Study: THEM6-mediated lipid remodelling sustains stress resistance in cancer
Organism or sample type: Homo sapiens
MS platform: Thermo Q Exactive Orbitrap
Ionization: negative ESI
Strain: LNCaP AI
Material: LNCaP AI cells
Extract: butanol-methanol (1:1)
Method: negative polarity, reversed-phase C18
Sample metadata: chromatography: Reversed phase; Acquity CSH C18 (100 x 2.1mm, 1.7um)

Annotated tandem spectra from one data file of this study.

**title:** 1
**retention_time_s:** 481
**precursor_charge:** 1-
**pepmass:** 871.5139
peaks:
96.9604;58 | 112.9859;138 | 152.9964;69 | 171.0061;35 | 199.0715;32
211.1604;31 | 279.2334;133 C18H31O2- | 281.2491;999 C18H33O2- | 283.2671;48 | 305.2486;164 C20H33O2-
307.2652;118 C20H35O2- | 403.2622;70 | 439.2917;31 | 773.5401;438
ID: Lipid PI 34:1 (C43H81O13P, [M+Cl]-); chains and positions are not fixed. Another ion of the same compound would help confirm this. Estimated probability 0.90.

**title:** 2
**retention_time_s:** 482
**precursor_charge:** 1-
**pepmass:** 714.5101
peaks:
140.0118;28 | 253.2176;999 C16H29O2- | 281.2489;809 C18H33O2- | 714.5083;80 C39H73NO8P- precursor
ID: phosphatidylethanolamine; PE 16:1_18:1; C39H74NO8P; [M-H]-. Double-bond positions are not determined.

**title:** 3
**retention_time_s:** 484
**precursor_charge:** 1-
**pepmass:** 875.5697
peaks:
152.9963;124 C3H6O5P- | 221.2039;119 | 241.0114;229 C6H10O8P- | 281.2482;999 C18H33O2- | 295.2641;530 C19H35O2-
382.6665;118 | 538.5405;130 | 541.5327;113 | 873.4880;135 | 875.5673;773 C46H84O13P- precursor
ID: [M-H]- of PI 18:1_19:1, C46H85O13P (rule-based lipid annotation).

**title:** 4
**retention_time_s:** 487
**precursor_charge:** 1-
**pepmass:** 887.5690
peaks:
78.9587;123 O3P- | 96.9696;39 H2O4P- | 152.9959;216 C3H6O5P- | 223.0015;125 C6H8O7P- | 241.0122;537 C6H10O8P-
259.0232;41 C6H12O9P- | 283.2645;769 C18H35O2- | 297.0384;77 C9H14O9P- | 305.2490;742 C20H33O2- | 333.2816;32
419.2574;171 C21H40O6P- | 581.3108;132 C27H50O11P- | 599.3190;32 C27H52O12P- | 887.5699;999 C47H84O13P- precursor
ID: Lipid: PI 18:0_20:3 (C47H85O13P, [M-H]-).

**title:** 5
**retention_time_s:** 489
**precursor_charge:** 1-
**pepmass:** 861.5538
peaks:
78.9587;146 O3P- | 96.9696;49 H2O4P- | 152.9958;244 C3H6O5P- | 223.0016;155 C6H8O7P- | 241.0122;562 C6H10O8P-
259.0223;53 C6H12O9P- | 279.2332;953 C18H31O2- | 281.2483;101 C18H33O2- | 283.2646;863 C18H35O2- | 297.0382;58 C9H14O9P-
303.2333;168 C20H31O2- | 419.2581;183 | 581.3110;140 C27H50O11P- | 861.5544;999 C45H82O13P- precursor
ID: PI 18:0_18:2, C45H83O13P, [M-H]-; phosphatidylinositol by its class-specific fragments.

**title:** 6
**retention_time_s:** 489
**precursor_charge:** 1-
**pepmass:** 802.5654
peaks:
168.0433;50 C4H11NO4P- | 224.0691;33 | 253.2176;469 C16H29O2- | 255.2333;364 C16H31O2- | 279.2332;999 C18H31O2-
280.2359;29 | 281.2489;766 C18H33O2- | 282.2522;195 | 309.2804;283 C20H37O2- | 310.2838;197
480.3120;45 | 742.5421;297 C41H77NO8P- loss of C2H4O2 | 743.5488;28 | 802.5707;83
ID: Level 3: PC 34:2 | C42H80NO8P | [M+HCOO]-.

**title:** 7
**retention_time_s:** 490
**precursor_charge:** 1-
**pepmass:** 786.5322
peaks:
78.9588;208 O3P- | 96.9696;46 H2O4P- | 152.9959;511 C3H6O5P- | 253.2174;157 C16H29O2- | 255.2330;57 C16H31O2-
279.2332;293 C18H31O2- | 281.2493;91 C18H33O2- | 283.2645;999 C18H35O2- | 284.2677;37 | 415.2269;61
419.2573;332 C21H40O6P- | 437.2680;141 C21H42O7P- | 699.4989;274 C39H72O8P- loss of C3H5NO2 | 786.5244;32 C42H77NO10P- precursor
ID: PS 18:0_18:2, C42H78NO10P, [M-H]-; phosphatidylserine by its class-specific fragments.

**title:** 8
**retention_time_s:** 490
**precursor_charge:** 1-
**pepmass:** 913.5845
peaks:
73.9730;46 | 78.9590;61 O3P- | 96.9697;57 H2O4P- | 152.9962;192 C3H6O5P- | 223.0014;167 C6H8O7P-
241.0113;447 C6H10O8P- | 281.2491;416 C18H33O2- | 283.2649;69 C18H35O2- | 297.0396;53 C16H9O6- | 331.2634;185 C22H35O2-
333.2804;540 C22H37O2- | 579.2991;67 | 826.5029;52 | 913.5844;999 C49H86O13P- precursor
ID: [M-H]- of PI 18:1_22:3, C49H87O13P (rule-based lipid annotation). Double-bond positions are not determined.

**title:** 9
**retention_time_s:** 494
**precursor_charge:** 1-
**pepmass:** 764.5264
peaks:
78.9585;56 O3P- | 86.0998;41 | 140.0119;61 C2H7NO4P- | 241.2188;63 | 259.2417;69
279.2325;135 C18H31O2- | 281.2489;654 C18H33O2- | 303.2336;999 C20H31O2- | 305.2483;239 C20H33O2- | 430.1623;42
478.2927;68 C23H45NO7P- | 536.2709;39 | 595.1967;49 | 764.5312;168 C43H75NO8P- precursor
ID: [M-H]- of PE 18:1_20:4, C43H76NO8P (rule-based lipid annotation).

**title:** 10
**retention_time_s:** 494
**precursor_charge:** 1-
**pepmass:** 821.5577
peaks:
78.9588;70 O3P- | 190.1721;49 | 241.0127;465 C6H10O8P- | 253.2177;999 C16H29O2- | 281.2480;105 C18H33O2-
282.8291;51 | 405.2785;689 C21H42O5P- | 448.2643;50 | 482.6821;53 | 538.2377;50
548.6661;57 | 567.3257;71 | 728.2376;57 | 821.5580;786 C43H82O12P- precursor
ID: Ion C43H82O12P-, likely [M-H]- of C43H83O12P; structure open. Likely class: Glycerophospholipids. Estimated probability 0.96.

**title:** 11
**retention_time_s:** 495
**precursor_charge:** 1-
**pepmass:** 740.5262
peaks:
140.0119;37 | 279.2331;999 C18H31O2- | 280.2367;50 | 281.2488;415 C18H33O2- | 478.2917;46
740.5269;79 C41H75NO8P- precursor
ID: Level 3: PE 18:1_18:2 | C41H76NO8P | [M-H]-. Double-bond positions are not determined.

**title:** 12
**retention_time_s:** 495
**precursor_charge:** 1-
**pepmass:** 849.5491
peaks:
78.9587;439 O3P- | 96.9697;999 H2O4P- | 133.0840;95 | 134.8597;97 | 144.9296;90
152.9962;123 C3H6O5P- | 160.8139;87 | 223.0034;97 | 241.0116;486 C6H10O8P- | 267.2330;614 C17H31O2-
281.2506;100 | 283.2645;645 C18H35O2- | 849.5558;936 C44H82O13P- precursor
ID: [M-H]- of PI 17:1_18:0, C44H83O13P (rule-based lipid annotation).

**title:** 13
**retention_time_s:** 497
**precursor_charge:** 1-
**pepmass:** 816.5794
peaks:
97.9052;32 | 118.1426;28 | 142.8841;33 | 168.0443;33 | 171.0061;31
252.9876;36 | 253.2180;67 C16H29O2- | 267.2331;999 C17H31O2- | 281.2489;743 C18H33O2- | 336.1894;34
355.6748;34 | 645.2844;44 | 756.5610;242
ID: Ion C44H83NO10P-, likely [M+HCOO]- of C43H82NO8P; structure open. Likely class: Glycerophospholipids. Estimated probability 0.96.

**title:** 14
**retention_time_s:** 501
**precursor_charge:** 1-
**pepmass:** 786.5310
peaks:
152.9963;362 C3H6O5P- | 253.2164;257 | 279.2334;347 C18H31O2- | 281.2501;186 | 283.2639;999 C18H35O2-
300.3000;145 | 750.9946;210
ID: Ion C42H77NO10P-, likely [M-H]- of C42H78NO10P; structure open. Likely class: Glycerophospholipids. Estimated probability 0.91.

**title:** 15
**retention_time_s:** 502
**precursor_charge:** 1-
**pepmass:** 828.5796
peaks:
96.9696;52 H2O4P- | 168.0429;63 C4H11NO4P- | 245.2759;55 | 279.2330;999 C18H31O2- | 280.2360;483
281.2492;685 C18H33O2- | 282.2521;294 | 305.2488;73 C20H33O2- | 309.2787;91 | 410.1707;73
644.3749;57 | 647.9023;70 | 751.5381;62 | 769.5601;298
ID: Ion C45H83NO10P-, likely [M+HCOO]- of C44H82NO8P; structure open. Likely class: Glycerophospholipids. Estimated probability 0.95.

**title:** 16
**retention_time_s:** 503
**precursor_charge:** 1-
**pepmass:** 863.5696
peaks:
78.9587;159 O3P- | 96.9695;71 H2O4P- | 152.9959;254 C3H6O5P- | 223.0020;170 C6H8O7P- | 241.0121;573 C6H10O8P-
255.2335;115 C16H31O2- | 281.2490;696 C18H33O2- | 283.2646;796 C18H35O2- | 284.2673;64 | 297.0391;90 C9H14O9P-
309.2800;138 C20H37O2- | 419.2585;204 | 581.3110;142 C27H50O11P- | 863.5699;999 C45H84O13P- precursor
ID: Lipid: PI 18:0_18:1 (C45H85O13P, [M-H]-).

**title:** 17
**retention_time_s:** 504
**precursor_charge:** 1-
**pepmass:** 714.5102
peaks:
140.0120;40 | 251.2020;64 C16H27O2- | 253.2175;298 C16H29O2- | 255.2332;319 C16H31O2- | 279.2331;999 C18H31O2-
280.2360;43 | 281.2493;181 C18H33O2- | 283.2637;22 | 452.2797;22 | 714.5085;85 C39H73NO8P- precursor
ID: [M-H]- of PE 34:2, C39H74NO8P (rule-based lipid annotation).

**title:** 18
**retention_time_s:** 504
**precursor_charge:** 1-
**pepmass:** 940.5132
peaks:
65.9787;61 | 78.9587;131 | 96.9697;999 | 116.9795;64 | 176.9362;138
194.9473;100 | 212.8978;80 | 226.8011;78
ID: No confident match or formula.

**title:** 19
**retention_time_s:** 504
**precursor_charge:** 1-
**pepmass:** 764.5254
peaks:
78.9588;178 O3P- | 152.9959;415 C3H6O5P- | 241.2182;977 C15H29O2- | 253.2174;159 C16H29O2- | 255.2327;382 C16H31O2-
281.2475;136 | 283.2644;784 C18H35O2- | 288.2927;461 | 301.2180;999 C20H29O2- | 303.2332;205 C20H31O2-
329.2478;363 C22H33O2- | 377.2090;190 C18H34O6P- | 480.3086;142 C23H47NO7P- | 666.5070;173
ID: [M-H]- of PE 38:5, C43H76NO8P (rule-based lipid annotation).

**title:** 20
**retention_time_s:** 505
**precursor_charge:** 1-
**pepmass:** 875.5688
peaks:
70.9068;128 | 102.9117;105 | 152.9963;140 C3H6O5P- | 241.0125;453 C6H10O8P- | 283.2643;684 C18H35O2-
293.2487;729 C19H33O2- | 311.2193;140 | 645.2280;130 | 875.5762;999 C46H84O13P- precursor
ID: [M-H]- of PI 18:0_19:2, C46H85O13P (rule-based lipid annotation).

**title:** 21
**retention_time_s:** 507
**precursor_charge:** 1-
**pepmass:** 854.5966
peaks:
96.9695;382 H2O4P- | 191.9961;98 | 253.2171;112 C16H29O2- | 255.2330;375 C16H31O2- | 265.8612;99
279.2335;398 C18H31O2- | 281.2491;555 C18H33O2- | 305.2489;999 C20H33O2- | 309.2795;98 C20H37O2- | 331.2647;392 C22H35O2-
333.2844;129 | 559.3021;105 | 608.5567;120 | 794.5733;210 C45H81NO8P- loss of C2H4O2
ID: Fragments are those of a phosphatidylcholine. Mass fits PC 38:4, C46H84NO8P, as [M+HCOO]-.

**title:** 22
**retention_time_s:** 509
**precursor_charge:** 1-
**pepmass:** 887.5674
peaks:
78.9585;142 O3P- | 96.9696;36 H2O4P- | 152.9960;210 C3H6O5P- | 223.0012;146 C6H8O7P- | 241.0123;505 C6H10O8P-
259.0221;25 | 283.2644;761 C18H35O2- | 297.0378;60 C9H14O9P- | 305.2491;821 C20H33O2- | 306.2542;21
419.2560;144 C21H40O6P- | 581.3099;152 C27H50O11P- | 599.3232;26 | 887.5698;999 C47H84O13P- precursor
ID: [M-H]- of PI 18:0_20:3, C47H85O13P (rule-based lipid annotation).

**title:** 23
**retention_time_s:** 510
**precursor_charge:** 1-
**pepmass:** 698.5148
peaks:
200.9547;73 | 253.2174;999 C16H29O2- | 281.2491;149 C18H33O2- | 444.2893;23 | 462.3019;37
698.5169;70 C39H73NO7P- precursor
ID: Lipid PE O-34:3 (C39H74NO7P, [M-H]-); chains and positions are not fixed. Estimated probability 0.99.

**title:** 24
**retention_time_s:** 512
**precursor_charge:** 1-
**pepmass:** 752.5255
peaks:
85.9464;92 | 113.0500;82 | 214.8473;83 | 269.2491;574 C17H33O2- | 303.2336;999 C20H31O2-
307.7507;105 | 580.0808;102
ID: Ion C42H75NO8P-, likely [M-H]- of C42H76NO8P; structure open. Likely class: Glycerophospholipids. Estimated probability 0.93.

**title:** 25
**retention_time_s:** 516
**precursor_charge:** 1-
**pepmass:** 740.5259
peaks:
164.8328;24 | 196.0381;40 | 253.2176;32 | 277.2167;311 C18H29O2- | 279.2331;999 C18H31O2-
280.2362;46 | 281.2487;407 C18H33O2- | 283.2664;155 | 305.2502;44 | 468.5364;22
740.5279;84 C41H75NO8P- precursor
ID: PE 18:1_18:2, C41H76NO8P, [M-H]-; phosphatidylethanolamine by its class-specific fragments.

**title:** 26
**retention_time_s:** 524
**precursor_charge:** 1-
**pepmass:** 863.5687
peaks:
78.9587;130 O3P- | 152.9958;184 C3H6O5P- | 223.0013;134 C6H8O7P- | 241.0118;523 C6H10O8P- | 259.0227;29
281.2487;858 C18H33O2- | 283.2643;772 C18H35O2- | 297.0376;58 C9H14O9P- | 305.2501;28 | 325.1844;53
326.1879;27 | 419.2576;185 C21H40O6P- | 581.3077;142 | 863.5694;999 C45H84O13P- precursor
ID: Fragments are those of a phosphatidylinositol. Mass fits PI 18:0_18:1, C45H85O13P, as [M-H]-.

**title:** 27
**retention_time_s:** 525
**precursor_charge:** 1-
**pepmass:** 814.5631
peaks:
78.9587;400 O3P- | 152.9958;601 C3H6O5P- | 281.2486;407 C18H33O2- | 282.2519;201 | 309.2799;999 C20H37O2-
310.2840;600 | 337.3098;51 | 418.2442;78 | 445.2725;232 C23H42O6P- | 446.2756;210
463.2838;83 C23H44O7P- | 464.2896;75 | 601.4854;51 C38H65O5- | 728.5373;450
ID: [M-H]- of PS 18:1_20:1, C44H82NO10P (rule-based lipid annotation).

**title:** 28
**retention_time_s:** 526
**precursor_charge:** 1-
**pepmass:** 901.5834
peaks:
78.9585;63 O3P- | 114.0615;46 | 152.9965;86 C3H6O5P- | 223.0015;92 C6H8O7P- | 241.0126;411 C6H10O8P-
283.2632;179 | 297.0377;55 C9H14O9P- | 297.2800;550 C19H37O2- | 305.2494;568 C20H33O2- | 433.2724;87 C22H42O6P-
542.4138;53 | 595.3319;59 | 901.5881;999 C48H86O13P- precursor
ID: phosphatidylinositol; PI 19:0_20:3; C48H87O13P; [M-H]-.

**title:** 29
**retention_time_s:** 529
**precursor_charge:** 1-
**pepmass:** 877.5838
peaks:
112.8792;70 | 241.0119;510 C6H10O8P- | 281.2512;85 | 283.2638;619 C18H35O2- | 295.2635;587 C19H35O2-
343.9174;89 | 496.2443;86 | 877.5811;999 C46H86O13P- precursor
ID: phosphatidylinositol; PI 18:0_19:1; C46H87O13P; [M-H]-.

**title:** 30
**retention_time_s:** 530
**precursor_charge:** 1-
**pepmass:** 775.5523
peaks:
152.9959;87 C3H6O5P- | 281.2487;999 C18H33O2- | 282.2522;26 | 283.2645;372 C18H35O2- | 309.2817;27
419.2581;26 | 775.5515;230 C42H80O10P- precursor
ID: Level 3: PG 18:0_18:1 | C42H81O10P | [M-H]-.

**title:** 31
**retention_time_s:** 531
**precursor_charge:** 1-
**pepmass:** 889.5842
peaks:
78.9587;138 O3P- | 96.9696;41 H2O4P- | 152.9960;177 C3H6O5P- | 223.0016;100 C6H8O7P- | 241.0123;499 C6H10O8P-
259.0228;48 C6H12O9P- | 283.2645;670 C18H35O2- | 284.2673;18 | 297.0371;68 | 307.2646;802 C20H35O2-
308.2682;33 | 419.2571;176 C21H40O6P- | 581.3104;142 C27H50O11P- | 889.5854;999 C47H86O13P- precursor
ID: phosphatidylinositol; PI 18:0_20:2; C47H87O13P; [M-H]-.

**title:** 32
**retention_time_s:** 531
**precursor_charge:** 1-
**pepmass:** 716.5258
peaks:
140.0116;23 | 255.2334;558 C16H31O2- | 281.2489;999 C18H33O2- | 282.2525;23 | 716.5233;83 C39H75NO8P- precursor
ID: Head-group and chain ions give phosphatidylethanolamine: PE 16:0_18:1, C39H76NO8P, [M-H]-.

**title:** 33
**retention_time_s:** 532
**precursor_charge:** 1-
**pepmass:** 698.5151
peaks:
200.9559;38 | 204.2488;20 | 251.2012;105 C16H27O2- | 253.2175;294 C16H29O2- | 279.2332;999 C18H31O2-
281.2500;69 | 418.2738;39 | 428.6949;25 | 436.2852;66 C21H43NO6P- | 443.6743;21
698.5173;112 C39H73NO7P- precursor
ID: Composition C39H73NO7P-; not identified further. Likely class: Glycerophospholipids. Estimated probability 1.00.
